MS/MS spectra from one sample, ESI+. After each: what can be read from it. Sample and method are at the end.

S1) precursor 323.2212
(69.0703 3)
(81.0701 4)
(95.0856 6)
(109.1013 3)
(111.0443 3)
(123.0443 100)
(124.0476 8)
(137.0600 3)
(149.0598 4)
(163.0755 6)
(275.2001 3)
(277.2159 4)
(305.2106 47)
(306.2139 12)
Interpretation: The ion is C19H31O4+. Retention time: 5.0 min.
Peak formulas, by exact mass: 81.0701 C6H9+; 95.0856 C7H11+; 123.0443 C7H7O2+; 163.0755 C10H11O2+; 277.2159 C18H29O2+ (loss of CH2O2); 305.2106 C19H29O3+ (loss of H2O)

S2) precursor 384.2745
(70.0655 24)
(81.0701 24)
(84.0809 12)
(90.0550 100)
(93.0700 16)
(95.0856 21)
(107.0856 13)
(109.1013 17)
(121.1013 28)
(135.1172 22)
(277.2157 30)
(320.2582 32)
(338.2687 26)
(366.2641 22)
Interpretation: Likely formula C21H37NO5 ([M+H]+, ion C21H38NO5+). Retention time: 5.0 min.
Peak formulas, by exact mass: 70.0655 C4H8N+; 81.0701 C6H9+; 84.0809 C5H10N+; 90.0550 C3H8NO2+; 93.0700 C7H9+; 95.0856 C7H11+; 107.0856 C8H11+; 109.1013 C8H13+; 135.1172 C10H15+; 277.2157 C18H29O2+; 320.2582 C20H34NO2+ (loss of CH2O2 + H2O); 338.2687 C20H36NO3+ (loss of CH2O2); 366.2641 C21H36NO4+ (loss of H2O)

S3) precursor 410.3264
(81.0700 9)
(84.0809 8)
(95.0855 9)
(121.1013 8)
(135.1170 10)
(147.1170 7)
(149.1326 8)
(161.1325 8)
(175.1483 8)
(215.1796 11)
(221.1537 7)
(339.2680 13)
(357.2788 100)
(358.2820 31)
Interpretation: The ion is C24H44NO4+. Class: Steroids and steroid derivatives. Retention time: 5.0 min.
Peak formulas, by exact mass: 81.0700 C6H9+; 95.0855 C7H11+; 135.1170 C10H15+; 147.1170 C11H15+; 149.1326 C11H17+; 161.1325 C12H17+; 175.1483 C13H19+; 215.1796 C16H23+; 221.1537 C14H21O2+; 339.2680 C24H35O+ (loss of H9NO3); 357.2788 C24H37O2+ (loss of 2 H2O + NH3)

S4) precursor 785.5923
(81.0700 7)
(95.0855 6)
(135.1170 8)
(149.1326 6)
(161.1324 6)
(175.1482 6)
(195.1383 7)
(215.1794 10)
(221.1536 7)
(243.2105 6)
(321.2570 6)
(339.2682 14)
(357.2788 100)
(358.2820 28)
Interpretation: The ion is C48H81O8+. Class: Steroids and steroid derivatives. Retention time: 5.0 min.
Peak formulas, by exact mass: 81.0700 C6H9+; 95.0855 C7H11+; 135.1170 C10H15+; 149.1326 C11H17+; 161.1324 C12H17+; 175.1482 C13H19+; 195.1383 C12H19O2+; 215.1794 C16H23+; 221.1536 C14H21O2+; 243.2105 C18H27+; 321.2570 C24H33+; 339.2682 C24H35O+; 357.2788 C24H37O2+
Ranked candidates for C24H40O4 [2M+H]+: 0.26 ChenoDeoxyCholic acid, CC(CCC(=O)O)C1CCC2C3C(O)CC4CC(O)CCC4(C)C3CCC12C; 0.19 Deoxycholic acid, CC(CCC(=O)O)C1CCC2C3CCC4CC(O)CCC4(C)C3CC(O)C12C; 0.11 Hyodeoxycholic acid, CC(CCC(=O)O)C1CCC2C3CC(O)C4CC(O)CCC4(C)C3CCC12C; 0.08 CC(CCC(=O)O)C1CCC2C3CCC4CC(O)CCC4(C)C3C(O)CC12C; 0.08 1beta,3alpha-Dihydroxy-5beta-cholan-24-oic Acid, CC(CCC(=O)O)C1CCC2C3CCC4CC(O)CC(O)C4(C)C3CCC12C; 0.28 not listed

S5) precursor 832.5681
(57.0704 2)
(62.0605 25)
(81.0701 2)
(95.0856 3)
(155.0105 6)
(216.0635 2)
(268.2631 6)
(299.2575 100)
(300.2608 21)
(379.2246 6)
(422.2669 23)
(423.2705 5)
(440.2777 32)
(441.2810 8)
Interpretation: Not annotated. Retention time: 5.0 min.

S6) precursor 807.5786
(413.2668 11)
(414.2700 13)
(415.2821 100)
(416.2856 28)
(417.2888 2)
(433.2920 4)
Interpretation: The ion is C48H80NaO8+. Class: Steroids and steroid derivatives. Retention time: 5.0 min.

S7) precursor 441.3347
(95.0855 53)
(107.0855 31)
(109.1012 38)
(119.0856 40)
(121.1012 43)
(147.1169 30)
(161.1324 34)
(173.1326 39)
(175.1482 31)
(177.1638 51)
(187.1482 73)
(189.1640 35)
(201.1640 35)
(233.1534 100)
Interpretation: The ion is C29H45O3+. Class: Prenol lipids. Retention time: 5.1 min.
Peak formulas, by exact mass: 95.0855 C7H11+; 107.0855 C8H11+; 109.1012 C8H13+; 119.0856 C9H11+; 147.1169 C11H15+; 161.1324 C12H17+; 173.1326 C13H17+; 175.1482 C13H19+; 177.1638 C13H21+; 187.1482 C14H19+; 189.1640 C14H21+; 201.1640 C15H21+; 233.1534 C15H21O2+

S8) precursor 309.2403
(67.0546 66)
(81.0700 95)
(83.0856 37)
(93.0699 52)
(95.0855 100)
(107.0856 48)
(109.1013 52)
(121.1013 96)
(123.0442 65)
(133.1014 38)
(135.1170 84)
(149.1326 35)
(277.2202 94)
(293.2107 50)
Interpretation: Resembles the [M+H-H2O]+ spectrum of FA 18:1;O methyl ester (m/z 295.2632); the precursor differs by +O -H2. (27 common, 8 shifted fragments) Ion formula C19H33O3+. Most simply CH2 oxidized to a carbonyl, position undetermined. Treat the relationship as a lead only. Retention time: 5.1 min.
Peak formulas, by exact mass: 67.0546 C5H7+; 81.0700 C6H9+; 83.0856 C6H11+; 93.0699 C7H9+; 95.0855 C7H11+; 107.0856 C8H11+; 109.1013 C8H13+; 133.1014 C10H13+; 135.1170 C10H15+; 149.1326 C11H17+

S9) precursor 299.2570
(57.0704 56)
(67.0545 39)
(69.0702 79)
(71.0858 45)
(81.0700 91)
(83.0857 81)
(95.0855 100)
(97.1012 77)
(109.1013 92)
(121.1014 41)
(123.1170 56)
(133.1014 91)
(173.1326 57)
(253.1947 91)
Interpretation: The ion is C18H35O3+. Class: Fatty Acyls. Retention time: 5.1 min.
Peak formulas, by exact mass: 57.0704 C4H9+; 67.0545 C5H7+; 69.0702 C5H9+; 71.0858 C5H11+; 81.0700 C6H9+; 83.0857 C6H11+; 95.0855 C7H11+; 97.1012 C7H13+; 109.1013 C8H13+; 123.1170 C9H15+; 133.1014 C10H13+

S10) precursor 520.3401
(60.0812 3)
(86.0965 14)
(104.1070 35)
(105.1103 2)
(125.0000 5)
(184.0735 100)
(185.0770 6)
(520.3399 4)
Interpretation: LPC 18:2, C26H50NO7P, [M+H]+; lysophosphatidylcholine by its class-specific fragments. Retention time: 5.1 min.
Peak formulas, by exact mass: 86.0965 C5H12N+; 104.1070 C5H14NO+; 125.0000 C2H6O4P+; 184.0735 C5H15NO4P+; 520.3399 precursor

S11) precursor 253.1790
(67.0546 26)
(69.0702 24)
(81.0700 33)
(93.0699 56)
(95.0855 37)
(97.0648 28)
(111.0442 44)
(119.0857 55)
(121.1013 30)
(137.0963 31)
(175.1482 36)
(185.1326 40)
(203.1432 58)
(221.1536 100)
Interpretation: The ion is C15H25O3+. Retention time: 5.1 min.
Peak formulas, by exact mass: 67.0546 C5H7+; 69.0702 C5H9+; 81.0700 C6H9+; 93.0699 C7H9+; 95.0855 C7H11+; 97.0648 C6H9O+; 111.0442 C6H7O2+; 119.0857 C9H11+; 137.0963 C9H13O+; 175.1482 C13H19+ (loss of C2H6O3); 185.1326 C14H17+ (loss of CH8O3); 203.1432 C14H19O+ (loss of CH6O2); 221.1536 C14H21O2+ (loss of CH4O)

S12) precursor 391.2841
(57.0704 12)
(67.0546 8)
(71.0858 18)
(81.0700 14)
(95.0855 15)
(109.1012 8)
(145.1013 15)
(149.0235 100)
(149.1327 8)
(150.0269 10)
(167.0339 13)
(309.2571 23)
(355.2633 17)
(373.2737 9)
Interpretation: The ion is C24H39O4+. Class: Steroids and steroid derivatives. Retention time: 5.1 min.
Peak formulas, by exact mass: 57.0704 C4H9+; 67.0546 C5H7+; 71.0858 C5H11+; 81.0700 C6H9+; 95.0855 C7H11+; 109.1012 C8H13+; 145.1013 C11H13+; 149.0235 C8H5O3+; 149.1327 C11H17+; 167.0339 C8H7O4+; 309.2571 C23H33+ (loss of CH6O4); 355.2633 C24H35O2+ (loss of 2 H2O); 373.2737 C24H37O3+ (loss of H2O)

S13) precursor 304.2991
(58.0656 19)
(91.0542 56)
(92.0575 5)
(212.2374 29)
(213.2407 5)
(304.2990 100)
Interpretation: [M]+ of C21H38N: Benzododecinium, CCCCCCCCCCCC[N+](C)(C)Cc1ccccc1, or an isomer much like it. Class: Benzene and substituted derivatives. Retention time: 5.1 min.
Peak formulas, by exact mass: 58.0656 C3H8N+; 91.0542 C7H7+; 212.2374 C14H30N+ (loss of C7H8); 304.2990 precursor
Ranked candidates for C21H38N [M]+: 0.96 Benzododecinium, CCCCCCCCCCCC[N+](C)(C)Cc1ccccc1; 0.04 not listed

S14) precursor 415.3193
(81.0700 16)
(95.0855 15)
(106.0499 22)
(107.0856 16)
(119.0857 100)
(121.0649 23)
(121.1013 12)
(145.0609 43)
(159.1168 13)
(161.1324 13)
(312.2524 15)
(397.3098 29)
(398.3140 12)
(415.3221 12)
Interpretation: The ion is C27H43O3+. Retention time: 5.1 min.
Peak formulas, by exact mass: 81.0700 C6H9+; 95.0855 C7H11+; 107.0856 C8H11+; 119.0857 C9H11+; 121.0649 C8H9O+; 159.1168 C12H15+; 161.1324 C12H17+; 397.3098 C27H41O2+ (loss of H2O); 415.3221 precursor

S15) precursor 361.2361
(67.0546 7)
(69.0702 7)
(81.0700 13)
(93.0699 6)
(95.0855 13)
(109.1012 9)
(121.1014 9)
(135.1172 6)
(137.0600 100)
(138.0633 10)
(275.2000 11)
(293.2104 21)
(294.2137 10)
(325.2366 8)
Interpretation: The ion is C22H33O4+. Retention time: 5.1 min.
Peak formulas, by exact mass: 67.0546 C5H7+; 69.0702 C5H9+; 81.0700 C6H9+; 93.0699 C7H9+; 95.0855 C7H11+; 109.1012 C8H13+; 135.1172 C10H15+; 137.0600 C8H9O2+; 275.2000 C18H27O2+ (loss of C4H6O2); 293.2104 C18H29O3+ (loss of C4H4O)

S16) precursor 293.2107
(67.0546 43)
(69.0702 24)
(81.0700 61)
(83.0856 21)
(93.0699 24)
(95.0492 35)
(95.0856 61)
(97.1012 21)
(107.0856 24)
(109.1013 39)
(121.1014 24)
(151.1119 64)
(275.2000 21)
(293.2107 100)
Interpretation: The ion is C18H29O3+. Class: Fatty Acyls. Co-elutes with S15, which gives this ion as a fragment: possibly formed in the source. Retention time: 5.1 min.
Peak formulas, by exact mass: 67.0546 C5H7+; 69.0702 C5H9+; 81.0700 C6H9+; 83.0856 C6H11+; 93.0699 C7H9+; 95.0492 C6H7O+; 95.0856 C7H11+; 97.1012 C7H13+; 107.0856 C8H11+; 109.1013 C8H13+; 151.1119 C10H15O+; 275.2000 C18H27O2+ (loss of H2O); 293.2107 precursor

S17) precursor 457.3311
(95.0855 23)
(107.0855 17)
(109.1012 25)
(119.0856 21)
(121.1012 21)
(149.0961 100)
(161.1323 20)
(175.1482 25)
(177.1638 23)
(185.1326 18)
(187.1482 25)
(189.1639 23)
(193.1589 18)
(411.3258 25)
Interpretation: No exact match. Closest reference: Betulonic acid, C=C(C)C1CCC2(C(=O)O)CCC3(C)C(CCC4C5(C)CCC(=O)C(C)(C)C5CCC43C)C12 ([M+H]+ 455.3520), shifted by +1.9793 (+O -CH2). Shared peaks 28, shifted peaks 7. That gives C29H44O4 ([M+H]+). The scaffold is a hypothesis. Retention time: 5.2 min.
Peak formulas, by exact mass: 95.0855 C7H11+; 107.0855 C8H11+; 109.1012 C8H13+; 119.0856 C9H11+; 149.0961 C10H13O+; 161.1323 C12H17+; 175.1482 C13H19+; 177.1638 C13H21+; 185.1326 C14H17+; 187.1482 C14H19+; 189.1639 C14H21+; 193.1589 C13H21O+; 411.3258 C28H43O2+ (loss of CH2O2)

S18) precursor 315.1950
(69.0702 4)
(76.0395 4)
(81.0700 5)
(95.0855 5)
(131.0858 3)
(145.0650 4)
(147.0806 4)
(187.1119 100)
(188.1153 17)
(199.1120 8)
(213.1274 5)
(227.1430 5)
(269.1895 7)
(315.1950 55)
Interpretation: Formula C20H26O3, ion [M+H]+. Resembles 1,4a-dimethyl-9-oxo-7-propan-2-yl-3,4,10,10a-tetrahydro-2H-phenanthrene-1-carboxylic acid (CC(C)c1ccc2c(c1)C(=O)CC1C(C)(C(=O)O)CCCC21C) but not peak for peak; possibly an isomer. Compound class: Lipids and lipid-like molecules / Prenol lipids. Retention time: 5.2 min.
Peak formulas, by exact mass: 131.0858 C10H11+; 145.0650 C10H9O+; 147.0806 C10H11O+; 187.1119 C13H15O+; 199.1120 C14H15O+; 213.1274 C15H17O+; 227.1430 C16H19O+ (loss of C4H8O2); 269.1895 C19H25O+ (loss of CH2O2); 315.1950 precursor

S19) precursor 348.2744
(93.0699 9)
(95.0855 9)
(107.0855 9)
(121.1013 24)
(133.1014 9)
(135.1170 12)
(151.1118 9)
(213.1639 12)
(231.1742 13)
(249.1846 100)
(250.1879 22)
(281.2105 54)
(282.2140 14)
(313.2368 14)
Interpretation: Likely formula C18H34O5 ([M+NH4]+, ion C18H38NO5+). Class: Fatty Acyls. Retention time: 5.2 min.
Peak formulas, by exact mass: 93.0699 C7H9+; 95.0855 C7H11+; 107.0855 C8H11+; 133.1014 C10H13+; 135.1170 C10H15+; 151.1118 C10H15O+; 231.1742 C16H23O+; 249.1846 C16H25O2+ (loss of C2H13NO3); 281.2105 C17H29O3+ (loss of CH9NO2); 313.2368 C18H33O4+ (loss of H2O + NH3)
Ranked candidates for C18H34O5 [M+NH4]+: 0.11 COC(=O)CCCCCCCC(O)CCCCCCC(=O)OC (in silico); 0.03 COC(=O)CCCCCCCCC(O)CCCCCC(=O)OC (in silico); 0.86 not listed

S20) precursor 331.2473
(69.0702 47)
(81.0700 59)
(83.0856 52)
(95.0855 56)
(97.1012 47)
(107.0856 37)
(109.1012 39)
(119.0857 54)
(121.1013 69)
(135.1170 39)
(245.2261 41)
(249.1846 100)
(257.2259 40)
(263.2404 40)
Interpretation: Likely formula C18H34O5 ([M+H]+, ion C18H35O5+). Class: Fatty Acyls. Retention time: 5.2 min.
Peak formulas, by exact mass: 69.0702 C5H9+; 81.0700 C6H9+; 83.0856 C6H11+; 95.0855 C7H11+; 97.1012 C7H13+; 107.0856 C8H11+; 109.1012 C8H13+; 119.0857 C9H11+; 135.1170 C10H15+; 249.1846 C16H25O2+ (loss of C2H10O3)
Ranked candidates for C18H34O5 [M+H]+: 0.12 COC(=O)CCCCCCCC(O)CCCCCCC(=O)OC (in silico); 0.88 not listed

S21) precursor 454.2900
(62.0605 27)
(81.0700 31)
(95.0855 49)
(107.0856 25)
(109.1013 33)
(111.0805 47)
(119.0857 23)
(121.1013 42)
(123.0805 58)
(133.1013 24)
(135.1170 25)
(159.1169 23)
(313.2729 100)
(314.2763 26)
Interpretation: Lipid: LPE 16:0 (C21H44NO7P, [M+H]+). Retention time: 5.2 min.
Peak formulas, by exact mass: 62.0605 C2H8NO+; 81.0700 C6H9+; 95.0855 C7H11+; 107.0856 C8H11+; 109.1013 C8H13+; 111.0805 C7H11O+; 119.0857 C9H11+; 123.0805 C8H11O+; 133.1013 C10H13+; 135.1170 C10H15+; 159.1169 C12H15+; 313.2729 C19H37O3+

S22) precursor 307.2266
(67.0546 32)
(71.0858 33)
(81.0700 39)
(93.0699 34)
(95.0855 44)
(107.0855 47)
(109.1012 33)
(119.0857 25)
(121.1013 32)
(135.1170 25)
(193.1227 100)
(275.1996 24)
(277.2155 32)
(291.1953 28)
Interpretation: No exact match. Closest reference: FA 18:3;O ([M+H]+ 295.2268), shifted by +12.0000 (+C). 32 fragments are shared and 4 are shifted. So [M+H]+ of C19H30O3. Treat the relationship as a lead only. Retention time: 5.2 min.
Peak formulas, by exact mass: 67.0546 C5H7+; 71.0858 C5H11+; 81.0700 C6H9+; 93.0699 C7H9+; 95.0855 C7H11+; 107.0855 C8H11+; 109.1012 C8H13+; 119.0857 C9H11+; 135.1170 C10H15+; 277.2155 C18H29O2+ (loss of CH2O)

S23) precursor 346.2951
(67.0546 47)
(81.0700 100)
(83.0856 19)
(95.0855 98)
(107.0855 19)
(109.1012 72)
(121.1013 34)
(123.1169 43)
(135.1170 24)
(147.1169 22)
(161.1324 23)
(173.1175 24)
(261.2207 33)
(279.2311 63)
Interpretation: Likely formula C19H36O4 ([M+NH4]+, ion C19H40NO4+). Retention time: 5.2 min.
Peak formulas, by exact mass: 67.0546 C5H7+; 81.0700 C6H9+; 83.0856 C6H11+; 95.0855 C7H11+; 107.0855 C8H11+; 109.1012 C8H13+; 123.1169 C9H15+; 135.1170 C10H15+; 147.1169 C11H15+; 161.1324 C12H17+; 173.1175 C9H17O3+; 261.2207 C18H29O+ (loss of CH11NO3); 279.2311 C18H31O2+ (loss of CH9NO2)

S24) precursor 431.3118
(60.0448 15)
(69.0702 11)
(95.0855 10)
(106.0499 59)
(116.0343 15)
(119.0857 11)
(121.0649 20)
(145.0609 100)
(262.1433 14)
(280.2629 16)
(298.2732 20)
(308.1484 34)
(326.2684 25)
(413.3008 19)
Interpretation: Likely formula C22H42N2O6 ([M+H]+, ion C22H43N2O6+). Class: Carboxylic acids and derivatives. Retention time: 5.2 min.
Peak formulas, by exact mass: 60.0448 C2H6NO+; 69.0702 C5H9+; 95.0855 C7H11+; 106.0499 C3H8NO3+; 116.0343 C4H6NO3+; 119.0857 C9H11+; 121.0649 C8H9O+; 145.0609 C5H9N2O3+; 280.2629 C18H34NO+; 298.2732 C18H36NO2+; 326.2684 C19H36NO3+; 413.3008 C22H41N2O5+ (loss of H2O)
Ranked candidates for C22H42N2O6 [M+H]+: 0.23 N-3-hydroxy-13-methyl-hexadecanoyl glycyl-serine, CC(C)CCCCCCCCCCCC(O)CC(=O)NCC(=O)NC(CO)C(=O)O; 0.06 CCCCCCCCCCCCCCC(O)CC(=O)NCC(=O)NC(CO)C(=O)O (in silico); 0.03 CCCC(C)CCCCCCCCCC(O)CC(=O)NCC(=O)NC(CO)C(=O)O; 0.68 not listed

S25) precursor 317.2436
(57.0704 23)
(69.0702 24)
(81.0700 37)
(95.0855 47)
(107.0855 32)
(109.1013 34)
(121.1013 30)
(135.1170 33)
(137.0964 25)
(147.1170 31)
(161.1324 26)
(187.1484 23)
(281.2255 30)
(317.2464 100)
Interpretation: C19H34NaO2+ fits the precursor and fragments; [M+Na]+ of C19H34O2. Structure not assigned. Retention time: 5.2 min.
Peak formulas, by exact mass: 57.0704 C4H9+; 69.0702 C5H9+; 81.0700 C6H9+; 95.0855 C7H11+; 107.0855 C8H11+; 109.1013 C8H13+; 135.1170 C10H15+; 137.0964 C9H13O+; 147.1170 C11H15+; 161.1324 C12H17+; 317.2464 precursor

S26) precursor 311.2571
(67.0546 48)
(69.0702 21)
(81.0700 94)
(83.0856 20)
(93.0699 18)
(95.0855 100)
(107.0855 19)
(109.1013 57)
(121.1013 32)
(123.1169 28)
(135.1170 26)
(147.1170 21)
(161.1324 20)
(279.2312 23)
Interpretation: The ion is C19H35O3+. Class: Fatty Acyls. Retention time: 5.2 min.
Peak formulas, by exact mass: 67.0546 C5H7+; 69.0702 C5H9+; 81.0700 C6H9+; 83.0856 C6H11+; 93.0699 C7H9+; 95.0855 C7H11+; 107.0855 C8H11+; 109.1013 C8H13+; 123.1169 C9H15+; 135.1170 C10H15+; 147.1170 C11H15+; 161.1324 C12H17+; 279.2312 C18H31O2+ (loss of CH4O)

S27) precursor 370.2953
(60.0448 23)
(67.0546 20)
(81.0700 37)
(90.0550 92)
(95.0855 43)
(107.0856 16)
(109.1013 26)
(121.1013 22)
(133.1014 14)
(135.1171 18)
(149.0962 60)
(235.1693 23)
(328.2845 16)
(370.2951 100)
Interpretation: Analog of Ala-C16:0 (CCCCCCCCCCCCCCCC(=O)NC(C)C(=O)O); mass difference +42.0106, +C2H2O. (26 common, 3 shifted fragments) Formula C21H39NO4, [M+H]+. The scaffold is a hypothesis. Retention time: 5.3 min.
Peak formulas, by exact mass: 67.0546 C5H7+; 81.0700 C6H9+; 90.0550 C3H8NO2+; 95.0855 C7H11+; 107.0856 C8H11+; 109.1013 C8H13+; 133.1014 C10H13+; 135.1171 C10H15+; 149.0962 C10H13O+; 370.2951 precursor

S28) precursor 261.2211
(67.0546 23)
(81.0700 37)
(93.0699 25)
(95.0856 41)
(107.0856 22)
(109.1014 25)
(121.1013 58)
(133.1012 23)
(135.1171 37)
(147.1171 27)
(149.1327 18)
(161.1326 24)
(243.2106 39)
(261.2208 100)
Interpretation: The ion is C18H29O+. Possibly an in-source product of S23. Retention time: 5.3 min.
Peak formulas, by exact mass: 67.0546 C5H7+; 81.0700 C6H9+; 93.0699 C7H9+; 95.0856 C7H11+; 107.0856 C8H11+; 109.1014 C8H13+; 133.1012 C10H13+; 135.1171 C10H15+; 147.1171 C11H15+; 149.1327 C11H17+; 161.1326 C12H17+; 243.2106 C18H27+ (loss of H2O); 261.2208 precursor

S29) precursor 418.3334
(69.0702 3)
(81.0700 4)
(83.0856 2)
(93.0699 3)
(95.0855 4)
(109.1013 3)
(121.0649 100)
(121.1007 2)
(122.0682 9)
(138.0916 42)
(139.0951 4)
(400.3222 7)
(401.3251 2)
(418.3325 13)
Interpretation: Likely formula C26H43NO3 ([M+H]+, ion C26H44NO3+). Class: Phenols. Retention time: 5.3 min.
Peak formulas, by exact mass: 95.0855 C7H11+; 121.0649 C8H9O+; 138.0916 C8H12NO+; 400.3222 C26H42NO2+ (loss of H2O); 418.3325 precursor

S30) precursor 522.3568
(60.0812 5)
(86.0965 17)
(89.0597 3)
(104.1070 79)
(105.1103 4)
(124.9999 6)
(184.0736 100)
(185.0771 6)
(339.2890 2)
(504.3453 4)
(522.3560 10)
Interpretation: Level 3: LPC 18:1 | C26H52NO7P | [M+H]+. Retention time: 5.3 min.
Peak formulas, by exact mass: 60.0812 C3H10N+; 86.0965 C5H12N+; 104.1070 C5H14NO+; 124.9999 C2H6O4P+; 184.0736 C5H15NO4P+; 522.3560 precursor

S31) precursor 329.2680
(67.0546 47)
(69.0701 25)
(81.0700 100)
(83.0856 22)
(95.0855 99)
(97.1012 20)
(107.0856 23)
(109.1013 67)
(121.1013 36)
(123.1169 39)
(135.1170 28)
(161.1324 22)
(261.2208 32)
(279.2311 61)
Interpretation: Likely formula C19H36O4 ([M+H]+, ion C19H37O4+). Retention time: 5.3 min.
Peak formulas, by exact mass: 67.0546 C5H7+; 69.0701 C5H9+; 81.0700 C6H9+; 83.0856 C6H11+; 95.0855 C7H11+; 97.1012 C7H13+; 107.0856 C8H11+; 109.1013 C8H13+; 123.1169 C9H15+; 135.1170 C10H15+; 161.1324 C12H17+; 261.2208 C18H29O+ (loss of CH8O3); 279.2311 C18H31O2+ (loss of CH6O2)

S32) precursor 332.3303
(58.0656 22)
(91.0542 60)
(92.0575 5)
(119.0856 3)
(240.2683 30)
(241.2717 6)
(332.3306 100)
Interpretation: [M]+ of C23H42N: Benzyl-dimethyl-tetradecylammonium, CCCCCCCCCCCCCC[N+](C)(C)Cc1ccccc1, or an isomer much like it. Class: Benzene and substituted derivatives. Retention time: 5.3 min.
Peak formulas, by exact mass: 58.0656 C3H8N+; 91.0542 C7H7+; 119.0856 C9H11+; 240.2683 C16H34N+ (loss of C7H8); 332.3306 precursor
Ranked candidates for C23H42N [M]+: 0.97 Benzyl-dimethyl-tetradecylammonium, CCCCCCCCCCCCCC[N+](C)(C)Cc1ccccc1; 0.03 not listed

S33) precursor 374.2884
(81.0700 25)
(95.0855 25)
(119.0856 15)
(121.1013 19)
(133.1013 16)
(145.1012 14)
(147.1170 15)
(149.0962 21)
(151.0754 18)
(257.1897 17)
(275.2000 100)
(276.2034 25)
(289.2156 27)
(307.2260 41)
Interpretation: Likely formula C20H36O5 ([M+NH4]+, ion C20H40NO5+). Class: Fatty Acyls. Retention time: 5.3 min.
Peak formulas, by exact mass: 81.0700 C6H9+; 95.0855 C7H11+; 119.0856 C9H11+; 133.1013 C10H13+; 145.1012 C11H13+; 147.1170 C11H15+; 149.0962 C10H13O+; 151.0754 C9H11O2+; 257.1897 C18H25O+; 275.2000 C18H27O2+ (loss of C2H13NO3); 289.2156 C19H29O2+ (loss of CH11NO3); 307.2260 C19H31O3+ (loss of CH9NO2)

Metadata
Organism: Mus musculus
Acquired on: Q Exactive
Study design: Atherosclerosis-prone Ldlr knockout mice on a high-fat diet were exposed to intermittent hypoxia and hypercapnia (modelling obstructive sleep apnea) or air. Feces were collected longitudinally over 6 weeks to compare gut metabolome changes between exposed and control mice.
This injection: method: RPLC positive mode Q Exactive; treatment: intermittent hypoxia and hypercapnia; material: feces; genotype: Ldlr knockout; medium: high-fat diet; health: obstructive sleep apnea model; time: age 10 weeks
Title: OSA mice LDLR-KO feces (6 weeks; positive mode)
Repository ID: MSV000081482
